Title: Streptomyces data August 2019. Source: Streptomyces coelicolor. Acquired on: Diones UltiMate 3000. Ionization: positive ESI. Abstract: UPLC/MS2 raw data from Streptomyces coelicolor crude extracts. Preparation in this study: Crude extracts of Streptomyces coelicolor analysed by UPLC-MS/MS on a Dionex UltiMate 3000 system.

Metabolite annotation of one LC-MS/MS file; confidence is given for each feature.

{"spectrum_id": "F1", "precursor_mz": 202.1098, "precursor_charge": "1+", "rt_seconds": 5252, "Mz": [161.082, 202.109, 179.093, 120.056, 175.098, 134.071, 162.090, 79.030], "int": [10000, 3433, 1429, 1411, 456, 452, 442, 441], "label": ["C8H9N4+ loss of C2H3N", "C10H12N5+ precursor", "", "C6H6N3+ loss of C4H6N2", "C9H11N4+ loss of HCN", "C7H8N3+ loss of C3H4N2", "", "C4H3N2+"]}
ID: Ion formula C10H12N5+; adduct and structure open. Confidence 0.99.

{"spectrum_id": "F2", "precursor_mz": 271.2643, "precursor_charge": "1+", "rt_seconds": 5253, "Mz": [271.264, 57.071, 103.076, 69.071, 71.087, 117.092, 83.086, 95.086, 85.102, 55.055, 97.102, 131.107, 81.071, 73.066, 229.120, 67.055, 135.117, 121.065], "int": [10000, 5845, 3684, 3110, 2900, 1956, 1946, 1019, 974, 880, 830, 742, 721, 662, 571, 557, 522, 490], "label": ["C17H35O2+ precursor", "C4H9+", "C5H11O2+", "C5H9+", "C5H11+", "C6H13O2+", "C6H11+", "C7H11+", "C6H13+", "C4H7+", "C7H13+", "C7H15O2+", "C6H9+", "C4H9O+", "", "C5H7+", "C10H15+", ""]}
ID: Likely formula C17H34O2 ([M+H]+, ion C17H35O2+). Class: Fatty Acyls. Confidence 0.96.
Ranked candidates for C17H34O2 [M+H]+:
- Methyl hexadecanoate, CCCCCCCCCCCCCCCC(=O)OC 0.37
- not listed 0.63

{"spectrum_id": "F3", "precursor_mz": 202.1098, "precursor_charge": "1+", "rt_seconds": 5253, "Mz": [161.082, 202.109, 120.056, 179.093, 162.090, 134.071, 175.098, 79.030, 93.045, 121.064], "int": [10000, 4031, 1663, 1340, 526, 505, 472, 405, 307, 301], "label": ["C8H9N4+ loss of C2H3N", "C10H12N5+ precursor", "C6H6N3+ loss of C4H6N2", "", "", "C7H8N3+ loss of C3H4N2", "", "C4H3N2+", "", ""]}
ID: Ion formula C10H12N5+; adduct and structure open. Confidence 0.99.

{"spectrum_id": "F4", "precursor_mz": 427.3962, "precursor_charge": "1+", "rt_seconds": 5254, "Mz": [95.086, 81.071, 109.102, 149.133, 409.380, 137.132, 123.117, 135.117, 69.071, 107.086, 121.102, 427.396, 83.086, 231.211, 163.149, 147.117, 93.071, 191.179], "int": [10000, 7749, 7212, 4382, 3997, 3950, 3804, 3782, 3750, 3142, 2649, 2225, 2020, 1245, 1220, 1186, 1110, 1080], "label": ["C7H11+", "C6H9+", "C8H13+", "C11H17+", "", "C10H17+", "C9H15+", "C10H15+", "C5H9+", "C8H11+", "C9H13+", "C30H51O+ precursor", "C6H11+", "C17H27+", "C12H19+", "C11H15+", "C7H9+", ""]}
ID: Likely formula C30H50O ([M+H]+, ion C30H51O+). Class: Prenol lipids. Confidence 0.94.
Ranked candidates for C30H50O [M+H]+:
- Friedelin, CC1C(=O)CCC2C1(C)CCC1C2(C)CCC2(C)C3CC(C)(C)CCC3(C)CCC12C 0.48
- Germanicol, CC1(C)C=C2C3CCC4C5(C)CCC(O)C(C)(C)C5CCC4(C)C3(C)CCC2(C)CC1 0.08
- CC1C(=O)CCC2C1(C)CCC1(C)C3(C)CCC4(C)CCC(C)(C)CC4C3CCC21C 0.05
- CC1CC(C)(C)CC2C1CCC1(C)C3CCC4(C)C(C)C(=O)CCC4C3(C)CCC21C 0.03
- not listed 0.36

{"spectrum_id": "F5", "precursor_mz": 271.2645, "precursor_charge": "1+", "rt_seconds": 5255, "Mz": [271.264, 57.071, 103.076, 71.086, 117.091, 85.102, 83.086, 69.071, 81.071, 95.086, 97.102, 107.086, 135.117, 55.055, 121.102, 97.065, 232.266, 131.107], "int": [10000, 5391, 4419, 3237, 2246, 1869, 1766, 1111, 1015, 1013, 932, 887, 865, 712, 665, 660, 542, 501], "label": ["C17H35O2+ precursor", "C4H9+", "C5H11O2+", "C5H11+", "C6H13O2+", "C6H13+", "C6H11+", "C5H9+", "C6H9+", "C7H11+", "C7H13+", "C8H11+", "C10H15+", "C4H7+", "C9H13+", "C6H9O+", "", "C7H15O2+"]}
ID: Likely formula C17H34O2 ([M+H]+, ion C17H35O2+). Class: Fatty Acyls. Confidence 0.96.
Ranked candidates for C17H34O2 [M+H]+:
- Methyl hexadecanoate, CCCCCCCCCCCCCCCC(=O)OC 0.37
- not listed 0.63

{"spectrum_id": "F6", "precursor_mz": 202.1099, "precursor_charge": "1+", "rt_seconds": 5255, "Mz": [161.082, 202.109, 120.056, 179.093, 175.098, 79.030, 134.071, 162.090, 93.045], "int": [10000, 4087, 1589, 1460, 496, 483, 479, 479, 301], "label": ["C8H9N4+ loss of C2H3N", "C10H12N5+ precursor", "C6H6N3+ loss of C4H6N2", "", "C9H11N4+ loss of HCN", "C4H3N2+", "C7H8N3+ loss of C3H4N2", "", ""]}
ID: Ion formula C10H12N5+; adduct and structure open. Confidence 0.99.

{"spectrum_id": "F7", "precursor_mz": 427.3962, "precursor_charge": "1+", "rt_seconds": 5255, "Mz": [95.086, 109.102, 81.071, 69.071, 123.117, 135.117, 149.133, 107.086, 137.133, 121.102, 163.148, 409.383, 427.401, 83.086, 161.132, 147.117, 93.070, 175.149], "int": [10000, 9282, 8975, 6104, 5552, 5391, 4666, 3901, 3298, 3132, 3120, 2817, 2654, 2405, 2394, 2382, 1403, 1338], "label": ["C7H11+", "C8H13+", "C6H9+", "C5H9+", "C9H15+", "C10H15+", "C11H17+", "C8H11+", "C10H17+", "C9H13+", "C12H19+", "", "C30H51O+ precursor", "C6H11+", "", "C11H15+", "C7H9+", "C13H19+"]}
ID: Likely formula C30H50O ([M+H]+, ion C30H51O+). Class: Prenol lipids. Confidence 0.94.
Ranked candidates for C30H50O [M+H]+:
- Friedelin, CC1C(=O)CCC2C1(C)CCC1C2(C)CCC2(C)C3CC(C)(C)CCC3(C)CCC12C 0.48
- Germanicol, CC1(C)C=C2C3CCC4C5(C)CCC(O)C(C)(C)C5CCC4(C)C3(C)CCC2(C)CC1 0.08
- CC1C(=O)CCC2C1(C)CCC1(C)C3(C)CCC4(C)CCC(C)(C)CC4C3CCC21C 0.05
- CC1CC(C)(C)CC2C1CCC1(C)C3CCC4(C)C(C)C(=O)CCC4C3(C)CCC21C 0.03
- not listed 0.36

{"spectrum_id": "F8", "precursor_mz": 271.2645, "precursor_charge": "1+", "rt_seconds": 5256, "Mz": [271.264, 57.071, 103.076, 71.086, 83.086, 95.086, 69.071, 85.102, 81.071, 117.091, 55.055, 97.102, 135.117, 149.083, 121.065, 109.102, 175.099, 97.066], "int": [10000, 6597, 3647, 3413, 2856, 2285, 1656, 1610, 1376, 1161, 1016, 1010, 956, 947, 881, 772, 760, 716], "label": ["C17H35O2+ precursor", "C4H9+", "C5H11O2+", "C5H11+", "C6H11+", "C7H11+", "C5H9+", "C6H13+", "C6H9+", "C6H13O2+", "C4H7+", "C7H13+", "C10H15+", "", "", "C8H13+", "", "C6H9O+"]}
ID: Likely formula C17H34O2 ([M+H]+, ion C17H35O2+). Class: Fatty Acyls. Confidence 0.94.
Ranked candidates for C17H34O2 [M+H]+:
- Methyl hexadecanoate, CCCCCCCCCCCCCCCC(=O)OC 0.36
- not listed 0.64

{"spectrum_id": "F9", "precursor_mz": 202.1099, "precursor_charge": "1+", "rt_seconds": 5257, "Mz": [161.082, 202.109, 179.093, 120.056, 162.090, 175.098, 134.071, 79.030, 93.045], "int": [10000, 3892, 1478, 1324, 476, 457, 451, 435, 304], "label": ["C8H9N4+ loss of C2H3N", "C10H12N5+ precursor", "", "C6H6N3+ loss of C4H6N2", "", "C9H11N4+ loss of HCN", "C7H8N3+ loss of C3H4N2", "C4H3N2+", ""]}
ID: Ion formula C10H12N5+; adduct and structure open. Confidence 0.99.

{"spectrum_id": "F10", "precursor_mz": 427.3961, "precursor_charge": "1+", "rt_seconds": 5257, "Mz": [95.086, 81.071, 109.102, 123.117, 69.071, 121.101, 137.133, 149.133, 107.087, 135.117, 409.385, 93.071, 177.164, 57.071, 161.133, 163.150, 133.102, 217.195], "int": [10000, 7627, 7529, 5063, 4788, 4563, 3643, 3213, 2971, 2947, 2810, 1311, 1270, 1266, 1189, 1117, 1056, 1024], "label": ["C7H11+", "C6H9+", "C8H13+", "C9H15+", "C5H9+", "C9H13+", "C10H17+", "C11H17+", "C8H11+", "C10H15+", "C30H49+ loss of H2O", "C7H9+", "C13H21+", "C4H9+", "C12H17+", "C12H19+", "C10H13+", ""]}
ID: Likely formula C30H50O ([M+H]+, ion C30H51O+). Confidence 0.94.
Ranked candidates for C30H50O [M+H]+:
- Friedelin, CC1C(=O)CCC2C1(C)CCC1C2(C)CCC2(C)C3CC(C)(C)CCC3(C)CCC12C 0.48
- Germanicol, CC1(C)C=C2C3CCC4C5(C)CCC(O)C(C)(C)C5CCC4(C)C3(C)CCC2(C)CC1 0.08
- CC1C(=O)CCC2C1(C)CCC1(C)C3(C)CCC4(C)CCC(C)(C)CC4C3CCC21C 0.05
- CC1CC(C)(C)CC2C1CCC1(C)C3CCC4(C)C(C)C(=O)CCC4C3(C)CCC21C 0.03
- not listed 0.36

{"spectrum_id": "F11", "precursor_mz": 271.2644, "precursor_charge": "1+", "rt_seconds": 5258, "Mz": [271.264, 103.076, 57.071, 71.087, 69.071, 85.102, 81.071, 55.055, 117.092, 83.086, 121.065, 97.102, 95.086, 97.066, 121.101, 111.081, 89.061, 73.066], "int": [10000, 4700, 4663, 3071, 1375, 1294, 1245, 1091, 1064, 1028, 998, 860, 844, 784, 757, 755, 692, 674], "label": ["C17H35O2+ precursor", "C5H11O2+", "C4H9+", "C5H11+", "C5H9+", "C6H13+", "C6H9+", "C4H7+", "C6H13O2+", "C6H11+", "", "C7H13+", "C7H11+", "C6H9O+", "", "C7H11O+", "", "C4H9O+"]}
ID: Likely formula C17H34O2 ([M+H]+, ion C17H35O2+). Class: Fatty Acyls. Confidence 0.96.
Ranked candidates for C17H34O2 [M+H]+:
- Methyl hexadecanoate, CCCCCCCCCCCCCCCC(=O)OC 0.37
- not listed 0.63

{"spectrum_id": "F12", "precursor_mz": 202.1099, "precursor_charge": "1+", "rt_seconds": 5258, "Mz": [161.082, 202.109, 120.056, 179.093, 175.098, 134.071, 162.090, 79.030, 93.045], "int": [10000, 4082, 1416, 1284, 513, 470, 456, 381, 342], "label": ["C8H9N4+ loss of C2H3N", "C10H12N5+ precursor", "C6H6N3+ loss of C4H6N2", "", "", "C7H8N3+ loss of C3H4N2", "", "", ""]}
ID: Ion formula C10H12N5+; adduct and structure open. Confidence 0.99.

{"spectrum_id": "F13", "precursor_mz": 427.3965, "precursor_charge": "1+", "rt_seconds": 5260, "Mz": [81.071, 109.102, 95.086, 123.117, 69.071, 137.132, 149.133, 121.102, 409.381, 135.117, 107.086, 163.148, 427.403, 147.117, 83.086, 177.165, 97.102, 133.101], "int": [10000, 9429, 8867, 5571, 5210, 5010, 4956, 4504, 4451, 4265, 4204, 2856, 2798, 2756, 2522, 1445, 1438, 1355], "label": ["C6H9+", "C8H13+", "C7H11+", "C9H15+", "C5H9+", "C10H17+", "C11H17+", "C9H13+", "", "C10H15+", "C8H11+", "C12H19+", "", "C11H15+", "C6H11+", "C13H21+", "C7H13+", "C10H13+"]}
ID: Likely formula C30H50O ([M+H]+, ion C30H51O+). Class: Prenol lipids. Confidence 0.93.
Ranked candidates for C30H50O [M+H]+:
- Friedelin, CC1C(=O)CCC2C1(C)CCC1C2(C)CCC2(C)C3CC(C)(C)CCC3(C)CCC12C 0.48
- Germanicol, CC1(C)C=C2C3CCC4C5(C)CCC(O)C(C)(C)C5CCC4(C)C3(C)CCC2(C)CC1 0.08
- CC1C(=O)CCC2C1(C)CCC1(C)C3(C)CCC4(C)CCC(C)(C)CC4C3CCC21C 0.05
- CC1CC(C)(C)CC2C1CCC1(C)C3CCC4(C)C(C)C(=O)CCC4C3(C)CCC21C 0.03
- not listed 0.36

{"spectrum_id": "F14", "precursor_mz": 271.2645, "precursor_charge": "1+", "rt_seconds": 5261, "Mz": [271.264, 57.071, 117.091, 103.076, 69.071, 71.086, 83.086, 85.102, 55.055, 95.086, 89.060, 97.102, 230.104, 81.071, 135.117, 188.092, 121.065, 131.106], "int": [10000, 5767, 2983, 2920, 2720, 2485, 2100, 1794, 894, 718, 652, 650, 628, 611, 589, 543, 518, 472], "label": ["C17H35O2+ precursor", "C4H9+", "C6H13O2+", "C5H11O2+", "C5H9+", "C5H11+", "C6H11+", "C6H13+", "C4H7+", "C7H11+", "", "C7H13+", "", "C6H9+", "C10H15+", "", "", ""]}
ID: Likely formula C17H34O2 ([M+H]+, ion C17H35O2+). Class: Fatty Acyls. Confidence 0.95.
Ranked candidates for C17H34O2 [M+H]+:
- Methyl hexadecanoate, CCCCCCCCCCCCCCCC(=O)OC 0.37
- not listed 0.63

{"spectrum_id": "F15", "precursor_mz": 427.3965, "precursor_charge": "1+", "rt_seconds": 5261, "Mz": [95.086, 109.102, 81.071, 69.071, 123.117, 135.117, 149.132, 409.383, 121.102, 137.133, 427.403, 147.117, 163.149, 107.086, 83.086, 161.133, 119.086, 191.179], "int": [10000, 9702, 9648, 6240, 5801, 5332, 5034, 4246, 4136, 3621, 3342, 2822, 2776, 2625, 2561, 2484, 2380, 1482], "label": ["C7H11+", "C8H13+", "C6H9+", "C5H9+", "C9H15+", "C10H15+", "C11H17+", "", "C9H13+", "C10H17+", "", "C11H15+", "C12H19+", "C8H11+", "C6H11+", "C12H17+", "C9H11+", ""]}
ID: Likely formula C30H50O ([M+H]+, ion C30H51O+). Class: Prenol lipids. Confidence 0.94.
Ranked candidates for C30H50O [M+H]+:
- Friedelin, CC1C(=O)CCC2C1(C)CCC1C2(C)CCC2(C)C3CC(C)(C)CCC3(C)CCC12C 0.48
- Germanicol, CC1(C)C=C2C3CCC4C5(C)CCC(O)C(C)(C)C5CCC4(C)C3(C)CCC2(C)CC1 0.08
- CC1C(=O)CCC2C1(C)CCC1(C)C3(C)CCC4(C)CCC(C)(C)CC4C3CCC21C 0.05
- CC1CC(C)(C)CC2C1CCC1(C)C3CCC4(C)C(C)C(=O)CCC4C3(C)CCC21C 0.03
- not listed 0.36

{"spectrum_id": "F16", "precursor_mz": 202.1100, "precursor_charge": "1+", "rt_seconds": 5262, "Mz": [161.082, 202.109, 120.056, 179.093, 79.030, 162.090, 93.045, 134.072, 175.098], "int": [10000, 3499, 1389, 1382, 410, 383, 373, 352, 345], "label": ["C8H9N4+ loss of C2H3N", "C10H12N5+ precursor", "C6H6N3+ loss of C4H6N2", "", "C4H3N2+", "", "", "", ""]}
ID: Ion formula C10H12N5+; adduct and structure open. Confidence 0.99.

{"spectrum_id": "F17", "precursor_mz": 271.2646, "precursor_charge": "1+", "rt_seconds": 5262, "Mz": [271.264, 57.071, 71.087, 103.076, 117.092, 69.071, 83.086, 85.102, 95.086, 97.102, 121.102, 81.071, 121.065, 109.102, 83.050, 143.028, 257.131, 106.143], "int": [10000, 5903, 3884, 3545, 2947, 2808, 2048, 1355, 1187, 1133, 865, 817, 747, 671, 670, 645, 630, 622], "label": ["C17H35O2+ precursor", "C4H9+", "C5H11+", "C5H11O2+", "C6H13O2+", "C5H9+", "C6H11+", "C6H13+", "C7H11+", "C7H13+", "C9H13+", "C6H9+", "", "C8H13+", "C5H7O+", "", "", ""]}
ID: Likely formula C17H34O2 ([M+H]+, ion C17H35O2+). Class: Fatty Acyls. Confidence 0.94.
Ranked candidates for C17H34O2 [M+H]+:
- Methyl hexadecanoate, CCCCCCCCCCCCCCCC(=O)OC 0.36
- not listed 0.64

{"spectrum_id": "F18", "precursor_mz": 427.3967, "precursor_charge": "1+", "rt_seconds": 5262, "Mz": [95.086, 81.071, 109.102, 69.071, 135.117, 149.133, 121.102, 137.132, 123.117, 409.384, 163.148, 83.086, 177.165, 107.086, 427.402, 161.133, 93.071, 215.180], "int": [10000, 9375, 7603, 5850, 4619, 4568, 4084, 3906, 3704, 3623, 2791, 2683, 2581, 2491, 2419, 2299, 2219, 1351], "label": ["C7H11+", "C6H9+", "C8H13+", "C5H9+", "C10H15+", "C11H17+", "C9H13+", "", "C9H15+", "", "C12H19+", "C6H11+", "C13H21+", "C8H11+", "", "C12H17+", "C7H9+", "C16H23+"]}
ID: Likely formula C30H50O ([M+H]+, ion C30H51O+). Class: Prenol lipids. Confidence 0.94.
Ranked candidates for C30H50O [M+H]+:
- Friedelin, CC1C(=O)CCC2C1(C)CCC1C2(C)CCC2(C)C3CC(C)(C)CCC3(C)CCC12C 0.48
- Germanicol, CC1(C)C=C2C3CCC4C5(C)CCC(O)C(C)(C)C5CCC4(C)C3(C)CCC2(C)CC1 0.08
- CC1C(=O)CCC2C1(C)CCC1(C)C3(C)CCC4(C)CCC(C)(C)CC4C3CCC21C 0.05
- CC1CC(C)(C)CC2C1CCC1(C)C3CCC4(C)C(C)C(=O)CCC4C3(C)CCC21C 0.03
- not listed 0.36

{"spectrum_id": "F19", "precursor_mz": 271.2648, "precursor_charge": "1+", "rt_seconds": 5264, "Mz": [271.263, 57.071, 103.076, 71.086, 83.086, 69.071, 117.092, 85.102, 97.102, 95.086, 81.071, 55.055, 253.159, 111.081, 135.116, 121.101, 135.065, 103.115], "int": [10000, 5410, 3289, 2871, 2488, 1957, 1947, 1798, 985, 971, 958, 861, 600, 528, 513, 495, 479, 459], "label": ["C17H35O2+ precursor", "C4H9+", "C5H11O2+", "C5H11+", "C6H11+", "C5H9+", "C6H13O2+", "C6H13+", "C7H13+", "C7H11+", "C6H9+", "C4H7+", "", "C7H11O+", "", "C9H13+", "", ""]}
ID: Likely formula C17H34O2 ([M+H]+, ion C17H35O2+). Confidence 0.96.
Ranked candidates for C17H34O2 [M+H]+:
- Methyl hexadecanoate, CCCCCCCCCCCCCCCC(=O)OC 0.37
- not listed 0.63

{"spectrum_id": "F20", "precursor_mz": 427.3964, "precursor_charge": "1+", "rt_seconds": 5264, "Mz": [95.086, 81.071, 109.102, 69.071, 123.117, 149.133, 135.117, 409.381, 121.102, 137.133, 107.086, 83.086, 163.148, 177.164, 133.102, 147.117, 93.070, 189.164], "int": [10000, 7871, 6855, 5674, 4932, 4417, 3953, 3811, 3740, 3535, 2683, 2499, 2361, 2181, 2085, 1302, 1094, 1062], "label": ["C7H11+", "C6H9+", "C8H13+", "C5H9+", "C9H15+", "C11H17+", "C10H15+", "", "C9H13+", "C10H17+", "C8H11+", "C6H11+", "C12H19+", "", "C10H13+", "C11H15+", "C7H9+", ""]}
ID: Likely formula C30H50O ([M+H]+, ion C30H51O+). Confidence 0.94.
Ranked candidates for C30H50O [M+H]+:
- Friedelin, CC1C(=O)CCC2C1(C)CCC1C2(C)CCC2(C)C3CC(C)(C)CCC3(C)CCC12C 0.48
- Germanicol, CC1(C)C=C2C3CCC4C5(C)CCC(O)C(C)(C)C5CCC4(C)C3(C)CCC2(C)CC1 0.08
- CC1C(=O)CCC2C1(C)CCC1(C)C3(C)CCC4(C)CCC(C)(C)CC4C3CCC21C 0.05
- CC1CC(C)(C)CC2C1CCC1(C)C3CCC4(C)C(C)C(=O)CCC4C3(C)CCC21C 0.03
- not listed 0.36

{"spectrum_id": "F21", "precursor_mz": 202.1100, "precursor_charge": "1+", "rt_seconds": 5264, "Mz": [161.082, 202.109, 179.093, 120.056, 162.090, 134.071, 175.098, 79.030, 93.045], "int": [10000, 3979, 1428, 1367, 581, 526, 467, 423, 322], "label": ["C8H9N4+ loss of C2H3N", "C10H12N5+ precursor", "", "C6H6N3+ loss of C4H6N2", "", "C7H8N3+ loss of C3H4N2", "C9H11N4+ loss of HCN", "C4H3N2+", ""]}
ID: Ion formula C10H12N5+; adduct and structure open. Confidence 0.99.

{"spectrum_id": "F22", "precursor_mz": 271.2646, "precursor_charge": "1+", "rt_seconds": 5265, "Mz": [271.264, 57.071, 71.086, 103.076, 117.092, 97.102, 83.086, 69.071, 85.102, 55.055, 135.118, 95.086, 131.107, 97.066, 67.055, 81.071, 230.141, 73.066], "int": [10000, 6055, 3577, 3359, 2245, 1853, 1832, 1711, 1366, 892, 732, 649, 637, 576, 533, 471, 461, 449], "label": ["C17H35O2+ precursor", "C4H9+", "C5H11+", "C5H11O2+", "C6H13O2+", "C7H13+", "C6H11+", "C5H9+", "C6H13+", "C4H7+", "C10H15+", "C7H11+", "C7H15O2+", "C6H9O+", "C5H7+", "C6H9+", "", "C4H9O+"]}
ID: Likely formula C17H34O2 ([M+H]+, ion C17H35O2+). Class: Fatty Acyls. Confidence 0.97.
Ranked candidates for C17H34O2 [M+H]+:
- Methyl hexadecanoate, CCCCCCCCCCCCCCCC(=O)OC 0.37
- not listed 0.63

{"spectrum_id": "F23", "precursor_mz": 202.1100, "precursor_charge": "1+", "rt_seconds": 5266, "Mz": [161.082, 202.109, 120.056, 179.093, 134.071, 79.030, 162.090, 175.098, 93.045], "int": [10000, 3782, 1564, 1415, 473, 470, 468, 457, 380], "label": ["C8H9N4+ loss of C2H3N", "C10H12N5+ precursor", "C6H6N3+ loss of C4H6N2", "", "C7H8N3+ loss of C3H4N2", "C4H3N2+", "", "", ""]}
ID: Ion formula C10H12N5+; adduct and structure open. Confidence 0.99.

{"spectrum_id": "F24", "precursor_mz": 202.1100, "precursor_charge": "1+", "rt_seconds": 5267, "Mz": [161.082, 202.109, 179.093, 120.056, 79.030, 162.090, 175.098, 134.072], "int": [10000, 3635, 1390, 1342, 435, 389, 371, 362], "label": ["C8H9N4+ loss of C2H3N", "C10H12N5+ precursor", "", "C6H6N3+ loss of C4H6N2", "C4H3N2+", "", "", ""]}
ID: Ion formula C10H12N5+; adduct and structure open. Confidence 0.99.

{"spectrum_id": "F25", "precursor_mz": 271.2646, "precursor_charge": "1+", "rt_seconds": 5268, "Mz": [271.263, 57.071, 103.076, 71.086, 83.087, 117.092, 69.071, 97.102, 85.102, 95.087, 81.071, 135.117, 55.055, 97.066, 163.112, 71.050], "int": [10000, 4895, 3701, 3218, 2277, 1848, 1759, 1650, 855, 757, 697, 657, 651, 506, 484, 358], "label": ["C17H35O2+ precursor", "C4H9+", "C5H11O2+", "C5H11+", "C6H11+", "C6H13O2+", "C5H9+", "C7H13+", "C6H13+", "C7H11+", "C6H9+", "C10H15+", "C4H7+", "C6H9O+", "", "C4H7O+"]}
ID: Likely formula C17H34O2 ([M+H]+, ion C17H35O2+). Class: Fatty Acyls. Confidence 0.96.
Ranked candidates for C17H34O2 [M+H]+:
- Methyl hexadecanoate, CCCCCCCCCCCCCCCC(=O)OC 0.37
- not listed 0.63

{"spectrum_id": "F26", "precursor_mz": 271.2645, "precursor_charge": "1+", "rt_seconds": 5270, "Mz": [271.263, 57.071, 103.076, 69.071, 83.086, 71.086, 117.091, 81.071, 55.055, 230.142, 95.086, 109.102, 125.096, 85.102, 266.940, 97.102, 121.102], "int": [10000, 4802, 3533, 2402, 2203, 1993, 1022, 799, 646, 638, 525, 518, 476, 471, 470, 453, 418], "label": ["C17H35O2+ precursor", "C4H9+", "C5H11O2+", "C5H9+", "C6H11+", "C5H11+", "C6H13O2+", "C6H9+", "C4H7+", "", "C7H11+", "C8H13+", "C8H13O+", "C6H13+", "", "C7H13+", "C9H13+"]}
ID: Likely formula C17H34O2 ([M+H]+, ion C17H35O2+). Class: Fatty Acyls. Confidence 0.95.
Ranked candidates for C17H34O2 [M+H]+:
- Methyl hexadecanoate, CCCCCCCCCCCCCCCC(=O)OC 0.37
- not listed 0.63

{"spectrum_id": "F27", "precursor_mz": 202.1100, "precursor_charge": "1+", "rt_seconds": 5270, "Mz": [161.082, 202.109, 120.056, 179.093, 175.098, 162.090, 134.071, 79.030, 93.045, 121.064], "int": [10000, 4285, 1526, 1389, 556, 542, 483, 417, 329, 308], "label": ["C8H9N4+ loss of C2H3N", "C10H12N5+ precursor", "C6H6N3+ loss of C4H6N2", "", "C9H11N4+ loss of HCN", "", "C7H8N3+ loss of C3H4N2", "C4H3N2+", "", ""]}
ID: Ion formula C10H12N5+; adduct and structure open. Confidence 0.99.

{"spectrum_id": "F28", "precursor_mz": 664.4955, "precursor_charge": "1+", "rt_seconds": 5271, "Mz": [523.472, 81.071, 83.086, 95.086, 109.102, 57.071, 97.102, 71.086, 87.077, 403.012, 401.028, 310.726, 123.117, 165.917, 85.102], "int": [10000, 1456, 1427, 1272, 1147, 1047, 1030, 871, 776, 731, 699, 684, 683, 654, 653], "label": ["", "C6H9+", "C6H11+", "C7H11+", "C8H13+", "C4H9+", "C7H13+", "C5H11+", "", "", "", "", "C9H15+", "", "C6H13+"]}
ID: Lipid: PE 30:0 (C35H70NO8P, [M+H]+).

{"spectrum_id": "F29", "precursor_mz": 271.2646, "precursor_charge": "1+", "rt_seconds": 5271, "Mz": [271.263, 57.071, 103.076, 71.087, 117.091, 83.086, 69.071, 97.102, 85.102, 59.050, 55.055, 95.087, 81.071, 121.065, 163.112, 166.023, 95.061, 89.061], "int": [10000, 4470, 3850, 2690, 2374, 2206, 1819, 1710, 992, 795, 731, 688, 620, 595, 537, 497, 479, 448], "label": ["C17H35O2+ precursor", "C4H9+", "C5H11O2+", "C5H11+", "C6H13O2+", "C6H11+", "C5H9+", "C7H13+", "C6H13+", "C3H7O+", "C4H7+", "C7H11+", "C6H9+", "", "", "", "", ""]}
ID: Likely formula C17H34O2 ([M+H]+, ion C17H35O2+). Class: Fatty Acyls. Confidence 0.94.
Ranked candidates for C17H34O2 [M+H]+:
- Methyl hexadecanoate, CCCCCCCCCCCCCCCC(=O)OC 0.36
- not listed 0.64
